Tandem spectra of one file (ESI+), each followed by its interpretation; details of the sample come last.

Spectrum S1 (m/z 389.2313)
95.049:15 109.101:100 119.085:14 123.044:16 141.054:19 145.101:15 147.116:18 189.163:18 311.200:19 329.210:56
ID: Composition C23H33O5+; not identified further. Likely class: Prenol lipids. RT 6.3 min.
Assigned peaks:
95.049 = C6H7O+
109.101 = C8H13+
119.085 = C9H11+
123.044 = C7H7O2+
141.054 = C7H9O3+
145.101 = C11H13+
147.116 = C11H15+
189.163 = C14H21+
311.200 = C21H27O2+ (loss of C2H6O3)
329.210 = C21H29O3+ (loss of C2H4O2)

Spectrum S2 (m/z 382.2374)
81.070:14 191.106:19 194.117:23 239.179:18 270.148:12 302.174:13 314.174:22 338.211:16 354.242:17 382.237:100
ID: Tentative composition C24H32NO3+. RT 6.3 min.
Assigned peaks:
81.070 = C6H9+
191.106 = C12H15O2+
194.117 = C11H16NO2+
239.179 = C18H23+
270.148 = C17H20NO2+
302.174 = C18H24NO3+ (loss of C6H8)
314.174 = C19H24NO3+ (loss of C5H8)
338.211 = C22H28NO2+ (loss of C2H4O)
354.242 = C23H32NO2+ (loss of CO)
382.237 = C24H32NO3+ (precursor)

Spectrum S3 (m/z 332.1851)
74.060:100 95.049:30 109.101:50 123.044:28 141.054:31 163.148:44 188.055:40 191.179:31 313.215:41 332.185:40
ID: Composition C19H26NO4+; not identified further. RT 6.3 min.
Assigned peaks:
74.060 = C3H8NO+
95.049 = C6H7O+
109.101 = C8H13+
123.044 = C7H7O2+
141.054 = C7H9O3+
163.148 = C12H19+
191.179 = C14H23+
332.185 = C19H26NO4+ (precursor)

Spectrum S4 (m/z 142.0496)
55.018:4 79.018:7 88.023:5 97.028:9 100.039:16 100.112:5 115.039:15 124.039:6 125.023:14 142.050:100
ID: Composition C6H8NO3+; not identified further. RT 6.4 min.
Assigned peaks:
55.018 = C3H3O+ (loss of C3H5NO2)
79.018 = C5H3O+ (loss of CH5NO2)
97.028 = C5H5O2+ (loss of CH3NO)
100.039 = C4H6NO2+ (loss of C2H2O)
115.039 = C5H7O3+ (loss of HCN)
124.039 = C6H6NO2+ (loss of H2O)
125.023 = C6H5O3+ (loss of NH3)
142.050 = C6H8NO3+ (precursor)

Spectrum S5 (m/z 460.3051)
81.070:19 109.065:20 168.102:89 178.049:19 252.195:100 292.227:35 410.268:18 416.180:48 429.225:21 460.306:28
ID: Composition C27H42NO5+; not identified further. RT 6.4 min.
Assigned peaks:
81.070 = C6H9+
109.065 = C7H9O+
168.102 = C9H14NO2+
178.049 = C9H8NO3+
252.195 = C15H26NO2+
292.227 = C18H30NO2+
410.268 = C26H36NO3+ (loss of CH6O2)
460.306 = C27H42NO5+ (precursor)

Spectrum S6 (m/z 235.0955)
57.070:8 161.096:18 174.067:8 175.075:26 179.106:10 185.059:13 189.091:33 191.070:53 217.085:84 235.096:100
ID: Ion C13H15O4+, likely [M+H]+ of C13H14O4; structure open. RT 6.4 min.
Assigned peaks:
57.070 = C4H9+
161.096 = C11H13O+ (loss of C2H2O3)
175.075 = C11H11O2+ (loss of C2H4O2)
179.106 = C11H15O2+ (loss of C2O2)
185.059 = C12H9O2+ (loss of CH6O2)
189.091 = C12H13O2+ (loss of CH2O2)
191.070 = C11H11O3+ (loss of C2H4O)
217.085 = C13H13O3+ (loss of H2O)
235.096 = C13H15O4+ (precursor)

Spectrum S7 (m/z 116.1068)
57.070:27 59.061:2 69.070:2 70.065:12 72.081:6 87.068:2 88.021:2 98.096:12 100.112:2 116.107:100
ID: Composition C6H14NO+; not identified further. RT 6.4 min.
Assigned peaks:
57.070 = C4H9+ (loss of C2H5NO)
69.070 = C5H9+ (loss of CH5NO)
70.065 = C4H8N+ (loss of C2H6O)
72.081 = C4H10N+ (loss of C2H4O)
98.096 = C6H12N+ (loss of H2O)
116.107 = C6H14NO+ (precursor)

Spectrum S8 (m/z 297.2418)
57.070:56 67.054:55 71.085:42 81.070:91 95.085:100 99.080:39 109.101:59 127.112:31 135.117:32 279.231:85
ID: Composition C18H33O3+; not identified further. RT 6.4 min.
Assigned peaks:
57.070 = C4H9+
67.054 = C5H7+
71.085 = C5H11+
81.070 = C6H9+
95.085 = C7H11+
99.080 = C6H11O+
109.101 = C8H13+
127.112 = C8H15O+
135.117 = C10H15+
279.231 = C18H31O2+ (loss of H2O)

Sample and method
Source: Alternaria
Instrument: Q Exactive
Time: 3 weeks
Extract: ethyl acetate
Material: fungal culture extract
Method: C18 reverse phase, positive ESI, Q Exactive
Project: Chemical and Genetic Fungal Diversity
Tags: LCMS, ALTERNARIA
Accession: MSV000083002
